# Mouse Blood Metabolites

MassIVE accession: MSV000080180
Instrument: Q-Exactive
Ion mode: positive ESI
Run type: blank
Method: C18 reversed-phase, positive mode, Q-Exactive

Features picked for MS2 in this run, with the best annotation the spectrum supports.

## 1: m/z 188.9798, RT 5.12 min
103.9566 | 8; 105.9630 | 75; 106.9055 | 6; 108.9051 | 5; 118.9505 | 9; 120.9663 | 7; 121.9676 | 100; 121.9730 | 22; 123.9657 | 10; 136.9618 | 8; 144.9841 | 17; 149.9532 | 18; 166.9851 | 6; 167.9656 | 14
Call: Unassigned.

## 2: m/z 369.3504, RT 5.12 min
81.0700 | 34 C6H9+; 83.0856 | 28 C6H11+; 95.0865 | 48 C7H11+; 107.0869 | 21; 109.1013 | 56 C8H13+; 119.0870 | 21; 121.1030 | 21; 133.1031 | 21; 135.1187 | 49; 147.1169 | 87 C11H15+; 149.1325 | 28 C11H17+; 161.1325 | 55 C12H17+; 175.1508 | 25; 369.3517 | 100 precursor
Call: Ion formula C27H45+; adduct and structure open.

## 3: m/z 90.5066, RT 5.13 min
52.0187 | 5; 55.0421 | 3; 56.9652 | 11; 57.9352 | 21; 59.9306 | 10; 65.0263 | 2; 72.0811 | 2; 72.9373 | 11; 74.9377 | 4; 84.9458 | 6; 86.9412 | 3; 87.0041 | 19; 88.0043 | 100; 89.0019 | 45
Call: Unknown.

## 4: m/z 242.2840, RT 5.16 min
57.0703 | 42 C4H9+; 58.0737 | 2; 71.0858 | 35 C5H11+; 72.0897 | 2; 85.1013 | 19 C6H13+; 115.9657 | 1; 116.9732 | 2; 133.9763 | 1; 208.8864 | 1; 228.8977 | 1; 233.8999 | 4; 236.8822 | 1; 238.8829 | 2; 242.2840 | 100 precursor
Call: Ion formula C16H36N+; adduct and structure open.

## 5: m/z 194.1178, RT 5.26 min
58.0655 | 17 C3H8N+; 95.0499 | 4 C6H7O+; 109.9587 | 15; 113.9638 | 10; 125.9645 | 5; 126.9736 | 4; 131.9743 | 5; 135.0442 | 55 C8H7O2+; 136.0477 | 6; 149.9615 | 8; 153.9501 | 4; 167.0707 | 7; 172.9776 | 7; 194.1178 | 100 precursor
Call: Ion formula C11H16NO2+; adduct and structure open.
Chance of each structure for C11H16NO2 [M]+: (4-carboxyphenyl)methyl-trimethylazanium, C[N+](C)(C)Cc1ccc(C(=O)O)cc1, p=22%; (3-carboxyphenyl)methyl-trimethylazanium, C[N+](C)(C)Cc1cccc(C(=O)O)c1, p=6%; none of these, p=72%

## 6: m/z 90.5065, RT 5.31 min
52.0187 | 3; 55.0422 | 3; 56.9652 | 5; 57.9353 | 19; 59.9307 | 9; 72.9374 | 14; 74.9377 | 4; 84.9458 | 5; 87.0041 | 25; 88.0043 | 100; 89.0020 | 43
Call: No annotation.

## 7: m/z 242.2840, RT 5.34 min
57.0703 | 50 C4H9+; 58.0736 | 3; 71.0858 | 35 C5H11+; 72.0891 | 3; 85.1012 | 24 C6H13+; 86.1053 | 2; 116.9733 | 3; 208.8871 | 3; 228.8973 | 2; 231.9034 | 2; 233.9033 | 4; 236.8824 | 2; 238.8820 | 2; 242.2840 | 100 precursor
Call: Ion formula C16H36N+; adduct and structure open.

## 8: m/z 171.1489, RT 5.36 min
55.0550 | 4 C4H7+; 72.0447 | 45 C3H6NO+; 83.0856 | 12 C6H11+; 89.0710 | 83 C3H9N2O+; 90.9032 | 7; 111.0930 | 4 C6H11N2+; 113.1086 | 5 C6H13N2+; 121.9587 | 2; 131.9301 | 7; 148.9452 | 2; 148.9705 | 5; 149.9405 | 26; 171.1492 | 100 precursor
Call: Likely formula C9H18N2O ([M+H]+, ion C9H19N2O+).
